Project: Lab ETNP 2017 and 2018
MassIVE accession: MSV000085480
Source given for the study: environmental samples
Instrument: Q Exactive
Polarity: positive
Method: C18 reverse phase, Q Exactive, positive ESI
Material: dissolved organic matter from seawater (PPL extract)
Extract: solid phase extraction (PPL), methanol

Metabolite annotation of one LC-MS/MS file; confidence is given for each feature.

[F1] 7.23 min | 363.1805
363.179 999 C20H27O6+ (precursor);
345.170 495 C20H25O5+;
299.164 277 C19H23O3+;
317.175 256 C19H25O4+;
327.159 249 C20H23O4+;
271.169 220 C18H23O2+;
345.207 189;
281.153 170 C19H21O2+;
145.101 155 C11H13+;
107.085 139 C8H11+;
285.148 134 C18H21O3+;
171.117 126 C13H15+;
346.173 124;
81.070 123 C6H9+
What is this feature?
The ion is C20H27O6+.

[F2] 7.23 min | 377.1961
377.195 999 C21H29O6+ (precursor);
359.186 295 C21H27O5+;
341.174 190 C21H25O4+;
313.180 187 C20H25O3+;
107.086 164 C8H11+;
331.190 138 C20H27O4+;
295.169 121 C20H23O2+;
81.070 117 C6H9+;
105.070 113 C8H9+;
143.086 112 C11H11+;
159.117 109 C12H15+;
171.117 99 C13H15+;
359.223 91;
341.213 87
Best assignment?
The ion is C21H29O6+. Class: Prenol lipids.

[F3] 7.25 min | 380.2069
363.180 999 C20H27O6+;
345.170 752 C20H25O5+;
299.164 454 C19H23O3+;
317.174 392 C19H25O4+;
327.158 329 C20H23O4+;
380.208 244 C20H30NO6+ (precursor);
271.169 198 C18H23O2+;
141.091 157 C8H13O2+;
231.138 148 C15H19O2+;
281.152 137;
241.123 136;
213.127 134 C15H17O+;
303.159 134 C18H23O4+;
185.133 133 C14H17+
Identity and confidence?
C20H30NO6+; most likely C20H26O6 as [M+NH4]+. No structure assigned.

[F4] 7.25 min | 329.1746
329.174 999 C20H25O4+ (precursor);
311.164 174 C20H23O3+;
283.170 113 C19H23O2+;
269.155 77 C18H21O2+;
265.159 76 C19H21O+;
157.102 72 C12H13+;
241.159 70 C17H21O+;
311.128 62;
159.117 41 C12H15+;
121.101 40 C9H13+;
119.086 40 C9H11+;
107.086 40 C8H11+;
227.107 39 C15H15O2+;
185.096 36 C13H13O+
Best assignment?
The ion is C20H25O4+.

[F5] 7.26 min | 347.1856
347.185 999 C20H27O5+ (precursor);
329.174 785 C20H25O4+;
283.169 311 C19H23O2+;
311.164 254 C20H23O3+;
301.179 229 C19H25O3+;
287.163 187 C18H23O3+;
119.085 171 C9H11+;
157.101 142 C12H13+;
241.159 136 C17H21O+;
171.116 130 C13H15+;
269.153 124 C18H21O2+;
183.117 109 C14H15+;
213.127 106 C15H17O+;
93.070 102 C7H9+
Annotation?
The ion is C20H27O5+.

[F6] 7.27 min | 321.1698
321.171 999 C18H25O5+ (precursor);
303.159 715 C18H23O4+;
275.164 563 C17H23O3+;
285.149 426 C18H21O3+;
257.153 425 C17H21O2+;
107.086 292 C8H11+;
261.148 259 C16H21O3+;
303.195 250;
147.117 246 C11H15+;
215.143 241 C15H19O+;
173.133 215 C13H17+;
229.159 214 C16H21O+;
159.117 210 C12H15+;
175.112 202 C12H15O+
Annotation?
C18H25O5+; most likely C18H24O5 as [M+H]+. No structure assigned.

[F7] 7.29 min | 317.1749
317.174 999 C19H25O4+ (precursor);
299.164 466 C19H23O3+;
271.169 384 C18H23O2+;
119.085 227 C9H11+;
159.117 191 C12H15+;
107.086 170 C8H11+;
157.102 160 C12H13+;
253.159 158 C18H21O+;
257.154 157 C17H21O2+;
299.200 157;
281.154 143 C19H21O2+;
95.086 128 C7H11+;
171.117 123 C13H15+;
211.148 120 C16H19+
What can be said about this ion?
The ion is C19H25O4+.

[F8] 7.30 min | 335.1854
335.185 999 C19H27O5+ (precursor);
317.174 644 C19H25O4+;
271.169 472 C18H23O2+;
299.164 412 C19H23O3+;
289.180 274 C18H25O3+;
171.117 257 C13H15+;
185.133 217 C14H17+;
145.101 211 C11H13+;
107.086 202 C8H11+;
253.159 199 C18H21O+;
119.086 194 C9H11+;
121.101 194 C9H13+;
159.117 183 C12H15+;
317.211 182
Identity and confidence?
The ion is C19H27O5+.

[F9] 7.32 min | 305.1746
305.174 999 C18H25O4+ (precursor);
287.164 751 C18H23O3+;
259.169 369 C17H23O2+;
241.159 315 C17H21O+;
151.076 298 C9H11O2+;
269.153 278 C18H21O2+;
245.154 263 C16H21O2+;
109.065 252 C7H9O+;
227.144 214 C16H19O+;
199.149 197 C15H19+;
107.085 195 C8H11+;
177.091 179 C11H13O2+;
185.133 179 C14H17+;
157.101 179 C12H13+
Which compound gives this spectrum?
The ion is C18H25O4+.

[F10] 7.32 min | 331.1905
331.190 999 C20H27O4+ (precursor);
313.180 544 C20H25O3+;
285.185 304 C19H25O2+;
295.167 223;
313.143 184;
229.123 178 C15H17O2+;
271.169 177 C18H23O2+;
107.086 176 C8H11+;
119.086 175 C9H11+;
285.150 164;
157.102 160 C12H13+;
267.174 138 C19H23O+;
161.096 137 C11H13O+;
159.117 134 C12H15+
Which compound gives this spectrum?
The ion is C20H27O4+.

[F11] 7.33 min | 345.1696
345.168 999 C20H25O5+ (precursor);
327.158 261 C20H23O4+;
299.164 167 C19H23O3+;
327.196 145;
281.154 125 C19H21O2+;
145.101 96 C11H13+;
253.159 82 C18H21O+;
123.080 78 C8H11O+;
159.117 77 C12H15+;
309.185 76;
299.199 71;
107.086 69 C8H11+;
239.143 47 C17H19O+;
283.168 47
Best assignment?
The ion is C20H25O5+.

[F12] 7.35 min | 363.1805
363.178 999 C20H27O6+ (precursor);
345.170 738 C20H25O5+;
327.159 357 C20H23O4+;
299.164 277 C19H23O3+;
345.207 260;
317.175 252 C19H25O4+;
157.101 223 C12H13+;
121.101 206 C9H13+;
285.149 205 C18H21O3+;
119.085 194 C9H11+;
271.169 190 C18H23O2+;
93.070 189 C7H9+;
171.117 184 C13H15+;
211.148 181 C16H19+
Identity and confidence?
C20H27O6+; most likely C20H26O6 as [M+H]+. No structure assigned.

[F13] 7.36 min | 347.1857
347.185 999 C20H27O5+ (precursor);
329.174 407 C20H25O4+;
283.169 324 C19H23O2+;
301.180 259 C19H25O3+;
311.164 214 C20H23O3+;
119.086 158 C9H11+;
273.185 151 C18H25O2+;
255.175 147 C18H23O+;
109.101 129 C8H13+;
287.164 127 C18H23O3+;
121.101 120 C9H13+;
269.154 117 C18H21O2+;
145.101 114 C11H13+;
133.101 111 C10H13+
What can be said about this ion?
Formula only (level 4): ion C20H27O5+; adduct uncertain.

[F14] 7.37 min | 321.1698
321.169 999 C18H25O5+ (precursor);
303.159 640 C18H23O4+;
275.164 400 C17H23O3+;
285.148 399 C18H21O3+;
257.153 395 C17H21O2+;
303.194 265;
145.101 229 C11H13+;
135.080 220 C9H11O+;
119.085 212 C9H11+;
157.101 204 C12H13+;
261.149 192 C16H21O3+;
243.138 188 C16H19O2+;
215.143 187 C15H19O+;
173.096 181 C12H13O+
Best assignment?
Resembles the [M+H]+ spectrum of Burrodin (C=C1C(=O)OC2CC(C)C3C(O)CC(=O)C3(C)CC12, m/z 265.1434); the precursor differs by +C3H4O. So [M+H]+ of C18H24O5. The link is tentative.

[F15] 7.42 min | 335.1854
335.184 999 C19H27O5+ (precursor);
317.174 907 C19H25O4+;
271.169 441 C18H23O2+;
299.164 344 C19H23O3+;
289.179 290 C18H25O3+;
109.101 232 C8H13+;
119.086 219 C9H11+;
161.096 217 C11H13O+;
107.086 207 C8H11+;
95.086 199 C7H11+;
133.101 191 C10H13+;
257.154 186 C17H21O2+;
187.112 183 C13H15O+;
121.101 182 C9H13+
Annotation?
The ion is C19H27O5+.

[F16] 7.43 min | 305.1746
173.096 999 C12H13O+;
245.154 293 C16H21O2+;
305.174 241 C18H25O4+ (precursor);
287.164 134 C18H23O3+;
201.127 110 C14H17O+;
259.169 83 C17H23O2+;
191.107 74 C12H15O2+;
227.143 74 C16H19O+;
229.123 72 C15H17O2+;
195.102 62 C11H15O3+;
247.133 59 C15H19O3+;
269.153 49 C18H21O2+;
149.096 44 C10H13O+;
109.065 41 C7H9O+
Best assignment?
The ion is C18H25O4+.

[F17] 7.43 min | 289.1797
289.179 999 C18H25O3+ (precursor);
271.169 594 C18H23O2+;
229.159 240 C16H21O+;
187.112 225 C13H15O+;
149.096 218 C10H13O+;
243.175 193 C17H23O+;
185.133 187 C14H17+;
271.134 179;
119.086 176 C9H11+;
145.101 164 C11H13+;
159.117 160 C12H15+;
213.128 160 C15H17O+;
135.080 153 C9H11O+;
243.138 144 C16H19O2+
Best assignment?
The ion is C18H25O3+.

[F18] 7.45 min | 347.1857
347.185 999 C20H27O5+ (precursor);
329.175 420 C20H25O4+;
301.179 227 C19H25O3+;
283.169 220 C19H23O2+;
311.164 197 C20H23O3+;
159.117 125 C12H15+;
269.153 115 C18H21O2+;
157.102 110 C12H13+;
161.097 101 C11H13O+;
185.133 99 C14H17+;
109.101 99 C8H13+;
119.086 98 C9H11+;
107.086 91 C8H11+;
133.102 86 C10H13+
Identity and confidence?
The ion is C20H27O5+.

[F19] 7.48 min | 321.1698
321.169 999 C18H25O5+ (precursor);
303.160 298 C18H23O4+;
257.154 251 C17H21O2+;
275.164 223 C17H23O3+;
303.195 166;
285.186 142;
285.150 129 C18H21O3+;
215.144 112 C15H19O+;
171.117 111 C13H15+;
107.086 111 C8H11+;
157.102 104 C12H13+;
159.117 92 C12H15+;
197.133 91 C15H17+;
121.101 90 C9H13+
What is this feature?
C18H25O5+; most likely C18H24O5 as [M+H]+. No structure assigned.

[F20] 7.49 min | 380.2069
345.170 999 C20H25O5+;
363.180 949 C20H27O6+;
317.174 635 C19H25O4+;
299.164 477 C19H23O3+;
327.159 400 C20H23O4+;
271.169 251 C18H23O2+;
380.208 237 C20H30NO6+ (precursor);
345.207 213;
281.154 165 C19H21O2+;
299.199 157;
363.142 154;
187.112 150 C13H15O+;
171.117 149 C13H15+;
257.154 148 C17H21O2+
What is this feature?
C20H30NO6+; most likely C20H26O6 as [M+NH4]+. No structure assigned.

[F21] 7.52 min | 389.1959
389.195 999 C22H29O6+ (precursor);
93.070 294 C7H9+;
200.071 235;
371.186 230 C22H27O5+;
218.081 180;
325.180 156 C21H25O3+;
353.174 109 C22H25O4+;
95.086 109 C7H11+;
239.143 106 C17H19O+;
109.065 100 C7H9O+;
371.223 98;
297.184 91 C20H25O2+;
145.101 68 C11H13+;
91.054 66 C7H7+
Identity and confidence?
The ion is C22H29O6+.

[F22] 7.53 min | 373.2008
373.199 999 C22H29O5+ (precursor);
355.190 148 C22H27O4+;
337.180 73 C22H25O3+;
309.185 60 C21H25O2+;
313.179 52 C20H25O3+;
355.153 49;
133.101 43 C10H13+;
295.170 43 C20H23O2+;
105.070 27 C8H9+;
327.196 26 C21H27O3+;
197.133 26 C15H17+;
195.117 24 C15H15+;
159.118 20 C12H15+;
337.143 20
Best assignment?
The ion is C22H29O5+.

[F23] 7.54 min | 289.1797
289.180 999 C18H25O3+ (precursor);
149.096 972 C10H13O+;
271.169 925 C18H23O2+;
231.138 619 C15H19O2+;
213.128 420 C15H17O+;
135.081 238 C9H11O+;
229.159 214 C16H21O+;
243.174 214 C17H23O+;
185.132 171 C14H17+;
173.096 152 C12H13O+;
95.086 143 C7H11+;
189.127 137 C13H17O+;
187.112 134 C13H15O+;
211.148 131 C16H19+
Annotation?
The ion is C18H25O3+.

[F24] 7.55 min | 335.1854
335.184 999 C19H27O5+ (precursor);
317.174 658 C19H25O4+;
271.169 355 C18H23O2+;
299.164 326 C19H23O3+;
289.179 254 C18H25O3+;
159.117 217 C12H15+;
121.101 201 C9H13+;
171.117 196 C13H15+;
317.211 189;
133.101 165 C10H13+;
275.164 164 C17H23O3+;
93.070 163 C7H9+;
257.155 163;
109.101 160 C8H13+
Annotation?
The ion is C19H27O5+.

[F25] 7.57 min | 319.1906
319.190 999 C19H27O4+ (precursor);
301.180 616 C19H25O3+;
283.169 351 C19H23O2+;
301.145 303;
273.184 282 C18H25O2+;
255.175 233 C18H23O+;
273.148 206 C17H21O3+;
185.133 205 C14H17+;
107.086 197 C8H11+;
173.132 189 C13H17+;
171.117 184 C13H15+;
145.101 180 C11H13+;
119.086 174 C9H11+;
121.101 170 C9H13+
Identity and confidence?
The ion is C19H27O4+.

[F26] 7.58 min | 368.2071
351.180 999 C19H27O6+;
333.170 587 C19H25O5+;
287.164 325 C18H23O3+;
305.173 225 C18H25O4+;
315.159 223 C19H23O4+;
309.169 216 C17H25O5+;
245.153 157 C16H21O2+;
269.153 126 C18H21O2+;
259.169 123 C17H23O2+;
227.143 123 C16H19O+;
368.207 123 C19H30NO6+ (precursor);
291.158 119 C17H23O4+;
315.195 113;
263.165 113 C16H23O3+
What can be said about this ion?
C19H30NO6+; most likely C19H26O6 as [M+NH4]+. No structure assigned.

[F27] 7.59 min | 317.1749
317.174 999 C19H25O4+ (precursor);
299.164 327 C19H23O3+;
271.169 290 C18H23O2+;
253.159 151 C18H21O+;
299.200 146;
281.153 144 C19H21O2+;
171.117 141 C13H15+;
145.101 134 C11H13+;
211.148 130 C16H19+;
133.101 128 C10H13+;
299.127 124;
119.086 121 C9H11+;
213.127 105 C15H17O+;
239.107 104 C16H15O2+
What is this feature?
The ion is C19H25O4+.

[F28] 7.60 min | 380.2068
363.181 999 C20H27O6+;
345.170 749 C20H25O5+;
317.174 470 C19H25O4+;
299.166 411 C19H23O3+;
327.159 314 C20H23O4+;
380.211 237 C20H30NO6+ (precursor);
345.208 201;
271.169 186 C18H23O2+;
327.196 179;
363.142 178;
281.154 163 C19H21O2+;
285.149 143 C18H21O3+;
267.137 137 C18H19O2+;
363.219 82
Which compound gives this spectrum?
C20H30NO6+; most likely C20H26O6 as [M+NH4]+. No structure assigned.

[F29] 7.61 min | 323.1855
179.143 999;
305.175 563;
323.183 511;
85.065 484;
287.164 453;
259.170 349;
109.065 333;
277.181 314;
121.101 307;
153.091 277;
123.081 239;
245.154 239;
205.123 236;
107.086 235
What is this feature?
No annotation.

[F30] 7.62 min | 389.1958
389.195 999 C22H29O6+ (precursor);
371.184 238 C22H27O5+;
353.175 143 C22H25O4+;
325.180 126 C21H25O3+;
93.070 105 C7H9+;
335.164 104 C22H23O3+;
311.164 104 C20H23O3+;
343.189 101 C21H27O4+;
143.086 98 C11H11+;
371.224 97;
327.193 92;
157.101 53 C12H13+;
353.212 53;
297.186 51 C20H25O2+
Identity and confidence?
The ion is C22H29O6+.

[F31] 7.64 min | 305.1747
305.173 999 C18H25O4+ (precursor);
177.128 543 C12H17O+;
181.086 536 C10H13O3+;
287.164 351 C18H23O3+;
259.170 271 C17H23O2+;
159.117 219 C12H15+;
247.133 205 C15H19O3+;
245.154 144 C16H21O2+;
205.122 119 C13H17O2+;
227.143 104 C16H19O+;
201.127 104 C14H17O+;
241.159 103 C17H21O+;
269.153 91 C18H21O2+;
175.111 88 C12H15O+
Best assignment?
The ion is C18H25O4+.

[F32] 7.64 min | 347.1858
347.185 999 C20H27O5+ (precursor);
329.175 546 C20H25O4+;
283.169 359 C19H23O2+;
301.180 282 C19H25O3+;
255.175 250 C18H23O+;
311.164 200 C20H23O3+;
273.185 197 C18H25O2+;
131.086 183 C10H11+;
107.086 180 C8H11+;
211.149 172 C16H19+;
119.086 166 C9H11+;
269.154 157 C18H21O2+;
287.164 151 C18H23O3+;
159.117 141 C12H15+
What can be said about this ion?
The ion is C20H27O5+.

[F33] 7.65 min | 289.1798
289.180 999 C18H25O3+ (precursor);
271.169 524 C18H23O2+;
271.108 510;
243.113 290;
213.128 284 C15H17O+;
231.137 229 C15H19O2+;
243.174 225 C17H23O+;
229.159 212 C16H21O+;
253.159 153 C18H21O+;
185.132 150 C14H17+;
90.977 148;
159.117 148 C12H15+;
171.117 146 C13H15+;
145.101 146 C11H13+
Which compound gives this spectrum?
The ion is C18H25O3+.
